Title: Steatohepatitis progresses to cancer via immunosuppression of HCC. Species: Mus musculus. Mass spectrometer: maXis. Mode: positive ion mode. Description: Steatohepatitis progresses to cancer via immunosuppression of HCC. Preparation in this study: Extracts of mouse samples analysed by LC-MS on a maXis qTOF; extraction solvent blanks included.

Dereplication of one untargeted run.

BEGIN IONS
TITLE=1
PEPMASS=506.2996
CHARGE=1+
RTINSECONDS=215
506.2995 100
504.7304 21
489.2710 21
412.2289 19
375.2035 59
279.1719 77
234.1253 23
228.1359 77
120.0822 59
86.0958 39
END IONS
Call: The ion is C25H40N5O6+. Class: Polypeptides. Confidence 0.91.
Assigned peaks: 86.0958 = C5H12N+; 120.0822 = C8H10N+; 228.1359 = C10H18N3O3+; 234.1253 = C12H16N3O2+; 279.1719 = C15H23N2O3+; 375.2035 = C19H27N4O4+; 412.2289 = C23H30N3O4+; 489.2710 = C25H37N4O6+; 506.2995 = C25H40N5O6+ precursor

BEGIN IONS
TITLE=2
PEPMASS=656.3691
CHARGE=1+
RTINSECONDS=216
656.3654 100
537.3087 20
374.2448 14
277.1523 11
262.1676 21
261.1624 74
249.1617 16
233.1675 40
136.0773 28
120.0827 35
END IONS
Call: Likely formula C34H49N5O8 ([M+H]+, ion C34H50N5O8+). Confidence 0.95.
Assigned peaks: 120.0827 = C8H10N+; 136.0773 = C8H10NO+; 233.1675 = C14H21N2O+; 249.1617 = C14H21N2O2+; 261.1624 = C15H21N2O2+; 277.1523 = C10H21N4O5+; 537.3087 = C30H41N4O5+; 656.3654 = C34H50N5O8+ precursor
Structure candidates for C34H49N5O8 [M+H]+, most likely first: 0.11 CC(C)CC(NC(=O)C(N)Cc1ccccc1)C(=O)NC(CC(C)C)C(=O)NC(Cc1ccc(O)cc1)C(=O)NC(C(=O)O)C(C)O (in silico); 0.89 something else

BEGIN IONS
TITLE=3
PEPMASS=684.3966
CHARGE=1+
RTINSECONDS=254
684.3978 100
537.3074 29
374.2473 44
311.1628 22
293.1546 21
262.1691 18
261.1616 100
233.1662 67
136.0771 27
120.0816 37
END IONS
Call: Likely formula C36H53N5O8 ([M+H]+, ion C36H54N5O8+). Class: Carboxylic acids and derivatives. Confidence 0.96.
Assigned peaks: 120.0816 = C8H10N+; 136.0771 = C8H10NO+; 233.1662 = C14H21N2O+; 261.1616 = C15H21N2O2+; 537.3074 = C30H41N4O5+; 684.3978 = C36H54N5O8+ precursor

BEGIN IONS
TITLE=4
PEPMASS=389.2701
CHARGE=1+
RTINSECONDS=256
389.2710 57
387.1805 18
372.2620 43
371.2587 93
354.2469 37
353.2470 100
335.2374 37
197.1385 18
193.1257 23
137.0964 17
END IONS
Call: The ion is C24H37O4+. Class: Steroids and steroid derivatives. Confidence 0.98.
Assigned peaks: 137.0964 = C9H13O+; 193.1257 = C12H17O2+; 335.2374 = C24H31O+; 353.2470 = C24H33O2+; 371.2587 = C24H35O3+; 389.2710 = C24H37O4+ precursor
Structure candidates, most likely first: 0.10 3,12-Diketocholanic acid, CC(CCC(=O)O)C1CCC2C3CCC4CC(=O)CCC4(C)C3CC(=O)C12C as [M+H]+; 0.05 3beta-Hydroxy-11-oxo-5beta-chol-8-en-24-oic Acid, CC(CCC(=O)O)C1CCC2C3=C(C(=O)CC21C)C1(C)CCC(O)CC1CC3 as [M+H]+; 0.04 7-Ketodeoxycholic acid, CC(CCC(=O)O)C1CCC2C3C(=O)CC4CC(O)CCC4(C)C3CC(O)C12C as [M+H-H2O]+; 0.81 something else

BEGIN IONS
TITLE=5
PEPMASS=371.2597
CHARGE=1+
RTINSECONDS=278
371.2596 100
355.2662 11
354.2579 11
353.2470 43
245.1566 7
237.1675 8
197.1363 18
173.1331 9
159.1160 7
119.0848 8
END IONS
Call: The ion is C24H35O3+. Confidence 0.99.
Assigned peaks: 119.0848 = C9H11+; 159.1160 = C12H15+; 173.1331 = C13H17+; 237.1675 = C18H21+; 245.1566 = C16H21O2+; 353.2470 = C24H33O2+; 371.2596 = C24H35O3+ precursor

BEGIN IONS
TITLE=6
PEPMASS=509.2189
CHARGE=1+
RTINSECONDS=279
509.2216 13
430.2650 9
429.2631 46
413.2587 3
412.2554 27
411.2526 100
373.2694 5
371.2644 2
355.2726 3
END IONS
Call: Likely formula C24H38O8S ([M+Na]+, ion C24H38NaO8S+). Class: Steroids and steroid derivatives. Confidence 0.98.
Assigned peaks: 373.2694 = C22H38NaO3+; 411.2526 = C24H36NaO4+; 429.2631 = C24H38NaO5+; 509.2216 = C24H38NaO8S+ precursor
Structure candidates for C24H38O8S [M+Na]+, most likely first: 0.13 CC(CCC(=O)O)C1CCC2C3C(O)CC4CC(OS(=O)(=O)O)CCC4(C)C3CC(=O)C12C (in silico); 0.13 CC(CCC(=O)O)C1CCC2C3C(OS(=O)(=O)O)CC4CC(=O)CCC4(C)C3CC(O)C12C; 0.03 CC(CCC(=O)O)C1CCC2C3C(=O)CC4CC(O)CCC4(C)C3CC(OS(=O)(=O)O)C12C (in silico); 0.71 something else

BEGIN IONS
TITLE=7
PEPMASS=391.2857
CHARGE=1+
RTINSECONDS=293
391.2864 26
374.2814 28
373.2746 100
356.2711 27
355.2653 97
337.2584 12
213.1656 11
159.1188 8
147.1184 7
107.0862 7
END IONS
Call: Tentative: cholic acid (C24H40O5, [M+H-H2O]+), CC(CCC(=O)O)C1CCC2C3C(O)CC4CC(O)CCC4(C)C3CC(O)C12C, or a close isomer. Class: Lipids and lipid-like molecules > Steroids and steroid derivatives.
Assigned peaks: 107.0862 = C8H11+; 147.1184 = C11H15+; 159.1188 = C12H15+; 213.1656 = C16H21+; 355.2653 = C24H35O2+; 373.2746 = C24H37O3+; 391.2864 = C24H39O4+ precursor

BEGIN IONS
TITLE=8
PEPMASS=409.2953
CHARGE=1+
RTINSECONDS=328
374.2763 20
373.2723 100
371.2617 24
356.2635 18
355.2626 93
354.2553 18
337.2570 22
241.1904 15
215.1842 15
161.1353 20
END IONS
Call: The ion is C24H41O5+. Class: Steroids and steroid derivatives. Confidence 0.97.
Assigned peaks: 161.1353 = C12H17+; 337.2570 = C24H33O+; 355.2626 = C24H35O2+; 373.2723 = C24H37O3+
Structure candidates for C24H40O5 [M+H]+, most likely first: 0.07 Muricholic acid, CC(CCC(=O)O)C1CCC2C3C(O)C(O)C4CC(O)CCC4(C)C3CCC12C; 0.03 cholic acid, CC(CCC(=O)O)C1CCC2C3C(O)CC4CC(O)CCC4(C)C3CC(O)C12C; 0.03 1beta,3alpha,7alpha-Trihydroxy-5beta-cholan-24-oic Acid, CC(CCC(=O)O)C1CCC2C3C(O)CC4CC(O)CC(O)C4(C)C3CCC12C; 0.87 something else
